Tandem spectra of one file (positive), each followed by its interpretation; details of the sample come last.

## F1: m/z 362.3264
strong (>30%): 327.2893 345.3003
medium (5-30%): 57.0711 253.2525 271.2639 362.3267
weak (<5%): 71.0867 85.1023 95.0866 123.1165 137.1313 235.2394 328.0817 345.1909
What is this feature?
Composition C20H44NO4+; not identified further. Likely class: Glycerolipids. Observed at 184 s.

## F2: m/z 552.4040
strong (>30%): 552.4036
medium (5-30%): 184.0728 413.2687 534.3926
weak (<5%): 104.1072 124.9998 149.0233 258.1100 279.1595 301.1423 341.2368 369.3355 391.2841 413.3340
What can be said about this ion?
LPC 20:0, C28H58NO7P, [M+H]+; lysophosphatidylcholine by its class-specific fragments. Observed at 193 s.

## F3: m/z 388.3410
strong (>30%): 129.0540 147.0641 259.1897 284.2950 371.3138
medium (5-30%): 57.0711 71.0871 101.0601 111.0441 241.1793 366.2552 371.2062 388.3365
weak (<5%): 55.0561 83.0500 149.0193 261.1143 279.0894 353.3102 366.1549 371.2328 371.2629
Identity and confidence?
Composition C22H46NO4+; not identified further. Likely class: Fatty Acyls. Observed at 203 s.

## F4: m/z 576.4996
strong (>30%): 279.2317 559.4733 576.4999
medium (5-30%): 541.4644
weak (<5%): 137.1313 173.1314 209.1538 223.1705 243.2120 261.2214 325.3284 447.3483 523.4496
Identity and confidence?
Composition C36H66NO4+; not identified further. Likely class: Fatty Acyls. Observed at 242 s.

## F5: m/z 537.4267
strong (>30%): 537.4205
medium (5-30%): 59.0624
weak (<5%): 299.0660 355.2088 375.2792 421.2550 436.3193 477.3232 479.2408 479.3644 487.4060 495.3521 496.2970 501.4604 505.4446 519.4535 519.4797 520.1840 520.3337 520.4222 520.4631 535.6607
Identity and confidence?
No annotation. Observed at 249 s.

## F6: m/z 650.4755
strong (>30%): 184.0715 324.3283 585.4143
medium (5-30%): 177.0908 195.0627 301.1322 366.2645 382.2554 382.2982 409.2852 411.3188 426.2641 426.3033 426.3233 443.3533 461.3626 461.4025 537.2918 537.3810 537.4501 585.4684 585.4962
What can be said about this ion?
Lipid: PC 26:0 (C34H68NO8P, [M+H]+). Observed at 265 s.

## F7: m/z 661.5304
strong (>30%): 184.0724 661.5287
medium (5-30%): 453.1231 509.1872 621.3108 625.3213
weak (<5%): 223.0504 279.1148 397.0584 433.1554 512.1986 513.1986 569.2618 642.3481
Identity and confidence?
sphingomyelin; SM 31:1;O2; C36H73N2O6P; [M+H]+. Observed at 279 s.

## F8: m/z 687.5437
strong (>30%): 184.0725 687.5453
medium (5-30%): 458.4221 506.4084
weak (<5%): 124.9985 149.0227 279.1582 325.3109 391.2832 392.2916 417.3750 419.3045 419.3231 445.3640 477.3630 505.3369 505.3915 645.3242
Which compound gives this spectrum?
Fragments are those of a sphingomyelin. Mass fits SM 33:2;O2, C38H75N2O6P, as [M+H]+. Observed at 291 s.

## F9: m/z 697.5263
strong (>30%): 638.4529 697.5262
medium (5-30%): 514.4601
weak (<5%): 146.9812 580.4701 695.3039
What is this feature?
Lipid SM 32:1;O2 (C37H75N2O6P, [M+Na]+); chains and positions are not fixed. Observed at 302 s.

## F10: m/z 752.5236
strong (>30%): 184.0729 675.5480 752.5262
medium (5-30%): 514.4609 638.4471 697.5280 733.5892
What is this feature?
Lipid: PC 34:5 (C42H74NO8P, [M+H]+). Observed at 302 s.

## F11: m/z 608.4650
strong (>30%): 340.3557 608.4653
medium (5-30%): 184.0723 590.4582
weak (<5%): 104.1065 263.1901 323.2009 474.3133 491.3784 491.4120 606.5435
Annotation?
Level 3: LPC 24:0 | C32H66NO7P | [M+H]+. Branching and the place of the chain on the backbone are not determined. Observed at 303 s.

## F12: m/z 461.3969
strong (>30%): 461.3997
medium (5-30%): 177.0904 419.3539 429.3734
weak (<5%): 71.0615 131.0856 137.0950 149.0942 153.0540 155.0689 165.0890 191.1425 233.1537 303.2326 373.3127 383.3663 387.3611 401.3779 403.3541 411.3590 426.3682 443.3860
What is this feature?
Likely formula C30H52O3 ([M+H]+, ion C30H53O3+). Observed at 308 s.
Ranked candidates for C30H52O3 [M+H]+: COC12OC(C)(CCCC(C)CCCC(C)CCCC(C)C)CCC1=C(C)C(=O)C(C)=C2C: 0.23; COCc1c(C)c(C)c(O)c2c1OC(C)(CCCC(C)CCCC(C)CCCC(C)C)CC2: 0.11; COCc1c(C)c2c(c(C)c1O)CCC(C)(CCCC(C)CCCC(C)CCCC(C)C)O2: 0.06; COC1Cc2c(C)c(O)c(C)c(C)c2OC1(C)CCCC(C)CCCC(C)CCCC(C)C: 0.06; COC(C)(CCCC(C)CCCC(C)CCCC(C)C)CCC1=C(C)C(=O)C(C)=C(C)C1=O: 0.06; something else: 0.48

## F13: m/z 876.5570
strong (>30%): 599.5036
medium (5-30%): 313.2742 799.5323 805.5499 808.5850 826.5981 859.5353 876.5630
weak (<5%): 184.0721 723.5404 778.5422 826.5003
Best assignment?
Level 3: PI 36:4 | C45H79O13P | [M+NH4]+. Observed at 315 s.

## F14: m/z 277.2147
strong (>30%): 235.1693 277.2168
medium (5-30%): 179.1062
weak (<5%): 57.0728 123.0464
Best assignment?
Likely formula C18H28O2 ([M+H]+, ion C18H29O2+). Observed at 316 s.

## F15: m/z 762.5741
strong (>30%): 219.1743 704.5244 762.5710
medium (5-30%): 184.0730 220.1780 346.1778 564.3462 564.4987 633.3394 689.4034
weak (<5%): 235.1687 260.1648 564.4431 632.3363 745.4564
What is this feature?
Unassigned. Observed at 317 s.

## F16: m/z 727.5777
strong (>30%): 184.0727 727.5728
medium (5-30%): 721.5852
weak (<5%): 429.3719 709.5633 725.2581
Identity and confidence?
Lipid: SM 36:3;O2 (C41H79N2O6P, [M+H]+). Observed at 327 s.

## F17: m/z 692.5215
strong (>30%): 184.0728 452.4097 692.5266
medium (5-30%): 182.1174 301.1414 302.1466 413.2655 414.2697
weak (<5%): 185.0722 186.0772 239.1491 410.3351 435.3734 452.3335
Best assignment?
Fragments are those of a phosphatidylcholine. Mass fits PC 29:0, C37H74NO8P, as [M+H]+. Observed at 332 s.

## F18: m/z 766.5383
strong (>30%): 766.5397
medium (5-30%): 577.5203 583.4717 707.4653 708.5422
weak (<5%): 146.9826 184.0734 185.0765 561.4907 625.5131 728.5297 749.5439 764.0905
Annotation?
Composition C41H78NNaO8P+; not identified further. Likely class: Glycerophospholipids. Observed at 352 s.

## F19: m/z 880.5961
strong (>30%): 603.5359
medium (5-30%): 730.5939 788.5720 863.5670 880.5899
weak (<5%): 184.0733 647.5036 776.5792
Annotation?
[M+NH4]+ of PI 36:2, C45H83O13P (rule-based lipid annotation). Observed at 356 s.

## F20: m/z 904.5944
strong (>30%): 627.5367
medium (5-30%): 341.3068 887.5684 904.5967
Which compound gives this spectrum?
Composition C47H87NO13P+; not identified further. Likely class: Glycerophospholipids. Observed at 356 s.

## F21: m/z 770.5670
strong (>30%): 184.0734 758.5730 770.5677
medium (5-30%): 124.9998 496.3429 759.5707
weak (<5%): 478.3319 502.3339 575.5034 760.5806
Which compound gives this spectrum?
Composition C43H81NO8P+; not identified further. Likely class: Glycerophospholipids. Observed at 368 s.

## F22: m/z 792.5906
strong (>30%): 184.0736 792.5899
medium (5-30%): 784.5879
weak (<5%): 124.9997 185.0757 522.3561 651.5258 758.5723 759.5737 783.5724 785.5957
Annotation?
[M+H]+ of PC O-38:6, C46H82NO7P (rule-based lipid annotation). Observed at 376 s.

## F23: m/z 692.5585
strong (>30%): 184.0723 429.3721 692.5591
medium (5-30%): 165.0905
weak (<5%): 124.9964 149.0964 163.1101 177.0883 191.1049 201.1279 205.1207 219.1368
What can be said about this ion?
ether phosphatidylcholine; PC O-30:0; C38H78NO7P; [M+H]+. Observed at 377 s.

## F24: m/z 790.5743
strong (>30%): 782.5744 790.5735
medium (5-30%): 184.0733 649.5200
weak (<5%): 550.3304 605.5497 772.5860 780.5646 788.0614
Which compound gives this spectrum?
ether phosphatidylcholine; PC O-38:7; C46H80NO7P; [M+H]+. Observed at 381 s.

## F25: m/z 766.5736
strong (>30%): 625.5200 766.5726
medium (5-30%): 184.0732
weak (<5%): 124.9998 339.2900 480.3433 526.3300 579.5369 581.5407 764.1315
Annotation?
ether phosphatidylcholine; PC O-36:5; C44H80NO7P; [M+H]+. Observed at 383 s.

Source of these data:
This injection: method: QTOF positive mode; run type: pooled QC
Project: Metabolomics Workbench ST000681 - GNPS - Retinal tissue knockout to study efflux of cholesterol (AGCA1/G1 double KO - TY and LysM cre)
